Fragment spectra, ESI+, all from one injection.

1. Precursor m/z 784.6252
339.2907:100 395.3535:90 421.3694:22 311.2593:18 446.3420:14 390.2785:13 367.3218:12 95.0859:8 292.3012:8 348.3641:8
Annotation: [M+H]+ of PE O-40:3, C45H86NO7P. Observed at 1446 s.
Peak formulas, by exact mass: 95.0859 C7H11+; 292.3012 C20H38N+; 311.2593 C19H35O3+; 339.2907 C21H39O3+; 348.3641 C24H46N+; 367.3218 C23H43O3+; 390.2785 C20H41NO4P+; 395.3535 C25H47O3+; 421.3694 C27H49O3+; 446.3420 C24H49NO4P+

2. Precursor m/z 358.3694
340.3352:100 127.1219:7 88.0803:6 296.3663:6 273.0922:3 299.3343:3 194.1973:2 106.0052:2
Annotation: Ion formula C22H48NO2+; adduct and structure open. Observed at 1449 s.

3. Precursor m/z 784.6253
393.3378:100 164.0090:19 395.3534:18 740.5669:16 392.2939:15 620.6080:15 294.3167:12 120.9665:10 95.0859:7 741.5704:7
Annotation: Likely formula C45H86NO7P ([M+H]+, ion C45H87NO7P+). Observed at 1454 s.
Peak formulas, by exact mass: 95.0859 C7H11+; 294.3167 C20H40N+; 392.2939 C20H43NO4P+; 393.3378 C25H45O3+; 395.3534 C25H47O3+

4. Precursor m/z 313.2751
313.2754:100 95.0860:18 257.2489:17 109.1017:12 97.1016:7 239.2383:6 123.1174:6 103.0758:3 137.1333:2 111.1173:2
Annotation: Ion formula C19H37O3+; adduct and structure open. Observed at 1456 s.
Peak formulas, by exact mass: 95.0860 C7H11+; 97.1016 C7H13+; 103.0758 C5H11O2+; 109.1017 C8H13+; 111.1173 C8H15+; 123.1174 C9H15+; 137.1333 C10H17+; 239.2383 C16H31O+; 257.2489 C16H33O2+; 313.2754 C19H37O3+ (precursor)

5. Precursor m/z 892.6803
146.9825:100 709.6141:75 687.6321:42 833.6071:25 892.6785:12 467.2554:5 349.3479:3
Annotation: Likely formula C50H96NO8P ([M+Na]+, ion C50H96NNaO8P+). Observed at 1459 s.
Peak formulas, by exact mass: 146.9825 C2H5NaO4P+; 467.2554 C23H41NaO6P+; 687.6321 C45H83O4+; 833.6071 C47H87NaO8P+; 892.6785 C50H96NNaO8P+ (precursor)

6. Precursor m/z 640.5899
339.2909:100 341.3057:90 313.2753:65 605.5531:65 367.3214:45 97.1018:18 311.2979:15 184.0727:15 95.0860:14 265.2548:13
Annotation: DG 36:1, C39H74O5, [M+NH4]+; diacylglycerol by its class-specific fragments. Sum composition; the individual chains are not resolved. Observed at 1464 s.
Peak formulas, by exact mass: 95.0860 C7H11+; 97.1018 C7H13+; 265.2548 C18H33O+; 313.2753 C19H37O3+; 339.2909 C21H39O3+; 341.3057 C21H41O3+; 367.3214 C23H43O3+; 605.5531 C39H73O4+

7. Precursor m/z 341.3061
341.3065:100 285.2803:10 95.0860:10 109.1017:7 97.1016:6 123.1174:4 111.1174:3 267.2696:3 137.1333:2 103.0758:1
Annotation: Ion formula C21H41O3+; adduct and structure open. Observed at 1466 s.
Peak formulas, by exact mass: 95.0860 C7H11+; 97.1016 C7H13+; 103.0758 C5H11O2+; 109.1017 C8H13+; 111.1174 C8H15+; 123.1174 C9H15+; 137.1333 C10H17+; 267.2696 C18H35O+; 285.2803 C18H37O2+; 341.3065 C21H41O3+ (precursor)

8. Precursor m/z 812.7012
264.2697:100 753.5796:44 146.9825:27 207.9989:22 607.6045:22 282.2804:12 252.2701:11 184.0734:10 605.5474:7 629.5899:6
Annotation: Head-group and chain ions give hexosylceramide: HexCer 18:1;O2/24:0, C48H93NO8, [M+H]+. Observed at 1473 s.
Peak formulas, by exact mass: 252.2701 C17H34N+; 264.2697 C18H34N+; 282.2804 C18H36NO+; 607.6045 C40H79O3+

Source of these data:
Source: Homo sapiens
Mass spectrometer: LTQ Orbitrap Velos
Material: cells
Treatment: viral protein NSP5 C145A mutant plasmid
Time: 48 h
Strain: HEK293T
Title: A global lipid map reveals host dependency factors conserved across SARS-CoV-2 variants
